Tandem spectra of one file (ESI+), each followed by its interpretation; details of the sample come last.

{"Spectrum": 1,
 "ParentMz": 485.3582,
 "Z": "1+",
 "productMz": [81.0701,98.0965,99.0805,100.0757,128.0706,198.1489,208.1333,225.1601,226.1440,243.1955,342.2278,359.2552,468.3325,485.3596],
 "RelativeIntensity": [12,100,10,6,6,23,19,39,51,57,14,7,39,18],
 "ion": ["C6H9+","C6H12N+","C6H11O+","C5H10NO+","C6H10NO2+","C11H20NO2+","C12H18NO2+","C12H21N2O2+","C12H20NO3+","C14H27O3+","C18H32NO5+","C18H35N2O5+","C26H46NO6+ loss of NH3","C26H49N2O6+ precursor"]}
Assignment: The ion is C26H49N2O6+. Likely class: Fatty Acyls. Confidence 0.98. Eluted at 10.1 min.

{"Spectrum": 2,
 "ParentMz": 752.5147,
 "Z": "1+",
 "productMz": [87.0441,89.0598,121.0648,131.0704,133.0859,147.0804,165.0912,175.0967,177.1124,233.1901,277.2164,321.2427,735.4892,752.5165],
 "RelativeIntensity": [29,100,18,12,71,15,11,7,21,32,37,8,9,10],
 "ion": ["C4H7O2+","C4H9O2+","C8H9O+","C6H11O3+","C6H13O3+","C10H11O+","C10H13O2+","C8H15O4+","C8H17O4+","C16H25O+","C18H29O2+","C20H33O3+","C38H71O13+ loss of NH3","C38H74NO13+ precursor"]}
Assignment: C38H74NO13+; most likely C38H70O13 as [M+NH4]+. No structure assigned. Confidence 0.96. Eluted at 10.4 min.
Candidates for C38H70O13 [M+NH4]+, with the chance of each: CC(C)(C)CC(C)(C)c1ccc(OCCOCCOCCOCCOCCOCCOCCOCCOCCOCCOCCOCCO)cc1, p=48% | CCCCCCCCc1ccc(OCCOCCOCCOCCOCCOCCOCCOCCOCCOCCOCCOCCO)cc1, p=12% | something else, p=40%

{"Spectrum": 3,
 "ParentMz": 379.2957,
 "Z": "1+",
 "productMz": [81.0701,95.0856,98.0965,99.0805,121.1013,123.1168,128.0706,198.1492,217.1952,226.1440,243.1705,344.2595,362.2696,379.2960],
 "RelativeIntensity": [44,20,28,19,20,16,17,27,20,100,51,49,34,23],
 "ion": ["C6H9+","C7H11+","C6H12N+","C6H11O+","C9H13+","C9H15+","C6H10NO2+","C11H20NO2+","C16H25+","C12H20NO3+","C12H23N2O3+","C22H34NO2+ loss of H2O + NH3","C22H36NO3+ loss of NH3","C22H39N2O3+ precursor"]}
Assignment: Ion formula probably C22H39N2O3+. Confidence 0.81. Eluted at 9.7 min.

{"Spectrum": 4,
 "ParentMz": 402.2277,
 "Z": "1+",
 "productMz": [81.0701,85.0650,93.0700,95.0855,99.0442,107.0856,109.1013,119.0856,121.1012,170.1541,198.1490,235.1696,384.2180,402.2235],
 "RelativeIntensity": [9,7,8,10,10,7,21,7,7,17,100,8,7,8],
 "ion": ["C6H9+","C5H9O+","C7H9+","C7H11+","C5H7O2+","C8H11+","C8H13+","C9H11+","C9H13+","C10H20NO+","C11H20NO2+","C15H23O2+","C23H30NO4+ loss of H2O","C23H32NO5+ precursor"]}
Assignment: Ion formula probably C23H32NO5+. Confidence 0.85. Eluted at 10.0 min.

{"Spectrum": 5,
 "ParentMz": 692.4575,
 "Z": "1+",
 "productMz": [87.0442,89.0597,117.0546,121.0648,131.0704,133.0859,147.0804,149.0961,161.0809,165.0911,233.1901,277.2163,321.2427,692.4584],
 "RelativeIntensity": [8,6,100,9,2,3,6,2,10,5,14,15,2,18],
 "ion": ["C4H7O2+","C4H9O2+","C5H9O3+","C8H9O+","","","C10H11O+","","C7H13O4+","C10H13O2+","C16H25O+","C18H29O2+","","C35H66NO12+ precursor"]}
Assignment: C35H66NO12+; most likely C35H62O12 as [M+NH4]+. No structure assigned. Likely class: Benzene and substituted derivatives. Confidence 0.99. Eluted at 10.7 min.
Candidates for C35H62O12 [M+NH4]+, with the chance of each: COC(=O)COCCOCCOCCOCCOCCOCCOCCOCCOCCOc1ccc(C(C)(C)CC(C)(C)C)cc1 (in silico), p=20% | CCCCCCCCc1ccc(OCCOCCOCCOCCOCCOCCOCCOCCOCCOCC(=O)OC)cc1, p=6% | something else, p=74%

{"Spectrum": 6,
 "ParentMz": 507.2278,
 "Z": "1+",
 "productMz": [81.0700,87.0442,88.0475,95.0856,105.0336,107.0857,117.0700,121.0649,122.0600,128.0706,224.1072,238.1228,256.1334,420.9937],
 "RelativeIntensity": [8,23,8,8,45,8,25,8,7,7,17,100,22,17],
 "ion": ["C6H9+","C4H7O2+","","C7H11+","C7H5O+","C8H11+","C9H9+","C8H9O+","C7H8NO+","C6H10NO2+","C15H14NO+","C16H16NO+","C16H18NO2+",""]}
Assignment: C32H31N2O4+; most likely C32H30N2O4 as [M+H]+. No structure assigned. Likely class: Carboxylic acids and derivatives. Confidence 0.97. Eluted at 10.2 min.
Candidates for C32H30N2O4 [M+H]+, with the chance of each: Asperphenamate, O=C(NC(COC(=O)C(Cc1ccccc1)NC(=O)c1ccccc1)Cc1ccccc1)c1ccccc1, p=16% | something else, p=84%

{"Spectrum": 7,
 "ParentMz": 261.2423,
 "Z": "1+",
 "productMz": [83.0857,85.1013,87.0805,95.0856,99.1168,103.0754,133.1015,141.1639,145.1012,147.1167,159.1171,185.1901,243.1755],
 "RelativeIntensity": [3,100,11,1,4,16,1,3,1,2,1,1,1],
 "ion": ["","C6H13+","C5H11O+","","C7H15+","C5H11O2+","","","","","","",""]}
Assignment: C15H33O3+; most likely C15H32O3 as [M+H]+. No structure assigned. Confidence 0.89. Eluted at 10.7 min.
Candidates for C15H32O3 [M+H]+, with the chance of each: CCCCCCCCCCOCCOCC(C)O (in silico), p=12% | something else, p=88%

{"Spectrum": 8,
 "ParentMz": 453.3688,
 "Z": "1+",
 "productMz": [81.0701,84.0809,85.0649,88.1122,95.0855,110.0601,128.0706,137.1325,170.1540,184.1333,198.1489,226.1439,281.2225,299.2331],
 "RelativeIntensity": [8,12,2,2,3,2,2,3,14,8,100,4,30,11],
 "ion": ["C6H9+","C5H10N+","","","","","","","C10H20NO+","C10H18NO2+","C11H20NO2+","","C16H29N2O2+","C16H31N2O3+"]}
Assignment: Ion formula probably C26H49N2O4+. Confidence 0.80. Eluted at 10.2 min.

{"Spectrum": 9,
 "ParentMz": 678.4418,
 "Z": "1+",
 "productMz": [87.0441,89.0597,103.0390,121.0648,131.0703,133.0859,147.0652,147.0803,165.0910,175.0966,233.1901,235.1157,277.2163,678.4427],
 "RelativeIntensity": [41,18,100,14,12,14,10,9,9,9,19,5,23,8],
 "ion": ["C4H7O2+","C4H9O2+","C4H7O3+","C8H9O+","C6H11O3+","C6H13O3+","C6H11O4+","C10H11O+","C10H13O2+","C8H15O4+","C16H25O+","","C18H29O2+","C34H64NO12+ precursor"]}
Assignment: C34H64NO12+; most likely C34H60O12 as [M+NH4]+. No structure assigned. Confidence 0.99. Eluted at 10.4 min.
Candidates for C34H60O12 [M+NH4]+, with the chance of each: CC(C)(C)CC(C)(C)c1ccc(OCCOCCOCCOCCOCCOCCOCCOCCOCCOCC(=O)O)cc1 (in silico), p=13% | CCCCCCCCc1ccc(OCCOCCOCCOCCOCCOCCOCCOCCOCCOCC(=O)O)cc1, p=9% | something else, p=78%

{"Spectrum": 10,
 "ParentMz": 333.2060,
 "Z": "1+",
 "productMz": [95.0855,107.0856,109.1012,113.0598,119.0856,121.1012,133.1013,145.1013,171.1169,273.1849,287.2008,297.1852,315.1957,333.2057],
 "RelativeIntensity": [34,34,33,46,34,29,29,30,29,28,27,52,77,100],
 "ion": ["C7H11+","C8H11+","C8H13+","","C9H11+","C9H13+","C10H13+","C11H13+","C13H15+","","C19H27O2+ loss of CH2O2","C20H25O2+ loss of 2 H2O","C20H27O3+ loss of H2O","C20H29O4+ precursor"]}
Assignment: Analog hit: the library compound | CC1CCC2(CO)C(C(=O)O)=CCCC2C1(C)CCC(CO)CCO | [M+H-2H2O]+ | delta +13.9793 | +O -H2. Ion formula C20H29O4+. The link is tentative. Eluted at 9.7 min.

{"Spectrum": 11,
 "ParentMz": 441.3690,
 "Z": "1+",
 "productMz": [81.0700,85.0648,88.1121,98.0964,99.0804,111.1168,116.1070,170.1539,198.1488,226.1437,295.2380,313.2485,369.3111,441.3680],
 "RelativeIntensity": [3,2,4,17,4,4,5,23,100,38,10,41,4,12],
 "ion": ["","","C5H14N+","C6H12N+","","C8H15+","C6H14NO+","C10H20NO+","C11H20NO2+","C12H20NO3+","C17H31N2O2+","C17H33N2O3+","C21H41N2O3+ loss of C4H8O","C25H49N2O4+ precursor"]}
Assignment: The ion is C25H49N2O4+. Confidence 0.96. Eluted at 10.3 min.

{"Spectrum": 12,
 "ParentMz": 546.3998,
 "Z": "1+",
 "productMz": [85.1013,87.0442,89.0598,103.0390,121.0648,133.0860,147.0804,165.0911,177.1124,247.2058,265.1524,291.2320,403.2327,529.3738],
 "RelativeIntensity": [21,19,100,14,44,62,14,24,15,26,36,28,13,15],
 "ion": ["C6H13+","C4H7O2+","","C4H7O3+","C8H9O+","","C10H11O+","C10H13O2+","","C17H27O+","","C19H31O2+","C20H35O8+","C29H53O8+ loss of NH3"]}
Assignment: The ion is C29H56NO8+. Likely class: Benzene and substituted derivatives. Confidence 1.00. Eluted at 10.8 min.

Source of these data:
Source given for the study: environmental samples
MS platform: Q Exactive
Study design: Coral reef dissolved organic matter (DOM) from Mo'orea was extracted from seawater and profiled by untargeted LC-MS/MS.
Method: Q Exactive LC-MS/MS, PPL extract
Setting: coral reef, Mo'orea
Material: seawater DOM (PPL extract)
Dataset: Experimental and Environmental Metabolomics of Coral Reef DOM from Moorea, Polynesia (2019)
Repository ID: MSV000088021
